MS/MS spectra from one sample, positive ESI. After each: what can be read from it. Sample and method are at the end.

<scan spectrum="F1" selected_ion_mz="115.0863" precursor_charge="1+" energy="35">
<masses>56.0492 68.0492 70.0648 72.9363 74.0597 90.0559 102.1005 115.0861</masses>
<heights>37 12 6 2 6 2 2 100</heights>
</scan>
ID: Ion C5H11N2O+, likely [M+H]+ of C5H10N2O; structure open. Retention 7.1 min.
Fragment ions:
  56.0492 C3H6N+ (loss of C2H5NO)
  68.0492 C4H6N+ (loss of CH5NO)
  70.0648 C4H8N+ (loss of CH3NO)
  74.0597 C3H8NO+ (loss of C2H3N)
  115.0861 C5H11N2O+ precursor

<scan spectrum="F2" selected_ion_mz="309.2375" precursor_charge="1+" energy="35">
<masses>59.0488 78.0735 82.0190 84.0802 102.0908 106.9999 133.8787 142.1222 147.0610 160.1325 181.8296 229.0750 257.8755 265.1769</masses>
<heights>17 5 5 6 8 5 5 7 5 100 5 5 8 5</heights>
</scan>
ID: Ion C14H33N2O5+, likely [M+H]+ of C14H32N2O5; structure open. Retention 7.1 min.
Candidates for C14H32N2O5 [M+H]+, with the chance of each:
  CC(O)CN(CC[N+]([O-])(CC(C)O)CC(C)O)CC(C)O (in silico), p=12%
  CC(O)CN(CCN(CC(C)O)CC(O)CO)CC(C)O (in silico), p=6%
  none of these, p=82%
Fragment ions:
  59.0488 C3H7O+
  84.0802 C5H10N+
  102.0908 C5H12NO+
  142.1222 C8H16NO+
  160.1325 C8H18NO2+

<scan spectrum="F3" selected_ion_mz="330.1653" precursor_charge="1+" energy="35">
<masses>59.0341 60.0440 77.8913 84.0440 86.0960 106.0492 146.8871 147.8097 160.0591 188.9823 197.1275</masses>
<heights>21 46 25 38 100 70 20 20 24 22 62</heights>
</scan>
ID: Composition C14H24N3O6+; not identified further. Retention 7.1 min.
Fragment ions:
  60.0440 C2H6NO+
  84.0440 C4H6NO+
  86.0960 C5H12N+
  106.0492 C3H8NO3+
  160.0591 C6H10NO4+
  197.1275 C10H17N2O2+

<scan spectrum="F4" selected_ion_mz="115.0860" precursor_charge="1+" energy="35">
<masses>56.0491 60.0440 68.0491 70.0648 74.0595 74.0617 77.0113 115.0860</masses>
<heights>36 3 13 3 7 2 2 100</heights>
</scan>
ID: Ion C5H11N2O+, likely [M+H]+ of C5H10N2O; structure open. Retention 7.1 min.
Fragment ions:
  56.0491 C3H6N+ (loss of C2H5NO)
  60.0440 C2H6NO+ (loss of C3H5N)
  68.0491 C4H6N+ (loss of CH5NO)
  70.0648 C4H8N+ (loss of CH3NO)
  74.0595 C3H8NO+ (loss of C2H3N)
  115.0860 C5H11N2O+ precursor

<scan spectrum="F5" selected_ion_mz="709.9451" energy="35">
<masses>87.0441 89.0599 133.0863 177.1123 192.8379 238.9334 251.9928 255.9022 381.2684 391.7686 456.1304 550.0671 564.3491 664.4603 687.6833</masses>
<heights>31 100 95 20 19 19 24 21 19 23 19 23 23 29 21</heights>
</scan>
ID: No annotation. Retention 7.1 min.

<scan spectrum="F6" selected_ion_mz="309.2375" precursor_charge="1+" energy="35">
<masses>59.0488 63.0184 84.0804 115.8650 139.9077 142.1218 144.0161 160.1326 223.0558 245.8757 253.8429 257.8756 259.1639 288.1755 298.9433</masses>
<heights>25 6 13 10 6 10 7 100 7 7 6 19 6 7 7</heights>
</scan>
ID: Ion C14H33N2O5+, likely [M+H]+ of C14H32N2O5; structure open. Class: Organonitrogen compounds. Retention 7.2 min.
Candidates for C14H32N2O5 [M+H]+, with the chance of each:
  CC(O)CN(CC[N+]([O-])(CC(C)O)CC(C)O)CC(C)O (in silico), p=12%
  CC(O)CN(CCN(CC(C)O)CC(O)CO)CC(C)O (in silico), p=6%
  none of these, p=82%
Fragment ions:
  59.0488 C3H7O+
  84.0804 C5H10N+
  142.1218 C8H16NO+
  160.1326 C8H18NO2+

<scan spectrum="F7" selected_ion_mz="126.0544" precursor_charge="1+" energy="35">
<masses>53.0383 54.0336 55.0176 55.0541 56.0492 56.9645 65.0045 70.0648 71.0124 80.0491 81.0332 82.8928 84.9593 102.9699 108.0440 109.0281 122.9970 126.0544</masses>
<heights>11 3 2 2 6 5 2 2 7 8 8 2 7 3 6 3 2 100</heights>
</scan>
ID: Ion C6H8NO2+, likely [M+H]+ of C6H7NO2; structure open. Retention 7.2 min.
Candidates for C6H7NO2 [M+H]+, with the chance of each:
  2-methyl-4H-1,4-oxazepin-5-one, CC1=CNC(=O)C=CO1, p=5%
  5-hydroxy-2-methyl-3H-pyridin-4-one, CC1=NC=C(O)C(=O)C1, p=4%
  5-hydroxy-6-methyl-3H-pyridin-4-one, CC1=C(O)C(=O)CC=N1, p=3%
  none of these, p=88%
Fragment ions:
  53.0383 C4H5+ (loss of C2H3NO2)
  54.0336 C3H4N+ (loss of C3H4O2)
  55.0176 C3H3O+ (loss of C3H5NO)
  55.0541 C4H7+ (loss of C2HNO2)
  56.0492 C3H6N+ (loss of C3H2O2)
  70.0648 C4H8N+ (loss of C2O2)
  71.0124 C3H3O2+ (loss of C3H5N)
  80.0491 C5H6N+ (loss of CH2O2)
  81.0332 C5H5O+ (loss of CH3NO)
  108.0440 C6H6NO+ (loss of H2O)
  109.0281 C6H5O2+ (loss of NH3)
  126.0544 C6H8NO2+ precursor

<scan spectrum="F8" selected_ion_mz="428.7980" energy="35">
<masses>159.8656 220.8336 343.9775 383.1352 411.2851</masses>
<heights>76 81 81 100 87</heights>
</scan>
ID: Unassigned. Retention 7.2 min.

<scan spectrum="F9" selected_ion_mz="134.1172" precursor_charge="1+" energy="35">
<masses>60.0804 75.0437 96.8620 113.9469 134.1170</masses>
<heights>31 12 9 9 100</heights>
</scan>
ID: Composition C6H16NO2+; not identified further. Retention 7.2 min.
Candidates, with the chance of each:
  2-hydroperoxypropyl(trimethyl)azanium, CC(C[N+](C)(C)C)OO as [M]+, p=28%
  2,3-dihydroxypropyl(trimethyl)azanium, C[N+](C)(C)CC(O)CO as [M]+, p=3%
  1-hydroxy-2-(trimethylazaniumyl)propan-1-olate, CC(C([O-])O)[N+](C)(C)C as [M+H]+, p=3%
  none of these, p=66%
Fragment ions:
  60.0804 C3H10N+ (loss of C3H6O2)
  75.0437 C3H7O2+ (loss of C3H9N)
  134.1170 C6H16NO2+ precursor

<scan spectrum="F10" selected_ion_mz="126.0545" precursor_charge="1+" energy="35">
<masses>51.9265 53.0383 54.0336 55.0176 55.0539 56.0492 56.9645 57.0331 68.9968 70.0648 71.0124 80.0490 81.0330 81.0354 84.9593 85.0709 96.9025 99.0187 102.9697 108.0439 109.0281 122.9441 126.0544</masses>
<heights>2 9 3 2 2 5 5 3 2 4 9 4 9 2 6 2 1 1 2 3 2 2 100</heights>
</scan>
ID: Ion C6H8NO2+, likely [M+H]+ of C6H7NO2; structure open. Retention 7.2 min.
Candidates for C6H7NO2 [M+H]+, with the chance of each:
  7-methyl-4H-1,4-oxazepin-5-one, CC1=CC(=O)NC=CO1, p=9%
  2-methyl-4H-1,4-oxazepin-5-one, CC1=CNC(=O)C=CO1, p=6%
  Cc1occc(=O)c1N (in silico), p=4%
  2-methyl-1,4-oxazepin-6-ol, CC1=CN=CC(O)=CO1, p=3%
  Cc1c(N)occc1=O (in silico), p=3%
  none of these, p=75%
Fragment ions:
  53.0383 C4H5+ (loss of C2H3NO2)
  54.0336 C3H4N+ (loss of C3H4O2)
  55.0176 C3H3O+ (loss of C3H5NO)
  55.0539 C4H7+ (loss of C2HNO2)
  56.0492 C3H6N+ (loss of C3H2O2)
  57.0331 C3H5O+ (loss of C3H3NO)
  68.9968 C3HO2+ (loss of C3H7N)
  70.0648 C4H8N+ (loss of C2O2)
  71.0124 C3H3O2+ (loss of C3H5N)
  80.0490 C5H6N+ (loss of CH2O2)
  81.0330 C5H5O+ (loss of CH3NO)
  108.0439 C6H6NO+ (loss of H2O)
  109.0281 C6H5O2+ (loss of NH3)
  126.0544 C6H8NO2+ precursor

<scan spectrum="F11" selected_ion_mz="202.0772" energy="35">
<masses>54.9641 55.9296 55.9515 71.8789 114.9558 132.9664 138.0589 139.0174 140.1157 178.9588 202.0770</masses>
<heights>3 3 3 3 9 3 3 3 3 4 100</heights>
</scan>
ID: Not annotated. Retention 7.2 min.

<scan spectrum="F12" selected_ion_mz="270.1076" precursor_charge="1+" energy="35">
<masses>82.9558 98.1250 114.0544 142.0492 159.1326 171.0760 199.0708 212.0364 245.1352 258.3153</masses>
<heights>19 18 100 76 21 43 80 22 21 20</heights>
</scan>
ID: Composition C11H16N3O5+; not identified further. Retention 7.3 min.
Fragment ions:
  114.0544 C5H8NO2+
  142.0492 C6H8NO3+
  171.0760 C7H11N2O3+ (loss of C4H5NO2)
  199.0708 C8H11N2O4+ (loss of C3H5NO)

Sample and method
Organism: Homo sapiens
MS platform: Obitrap ID-X Tribrid
Sample: method: HILIC, positive ESI, metabolomics; clinical group: deceased body donor; material: tibial bone; time: 834 days post-mortem; decomposition stage: Skeletonised
Data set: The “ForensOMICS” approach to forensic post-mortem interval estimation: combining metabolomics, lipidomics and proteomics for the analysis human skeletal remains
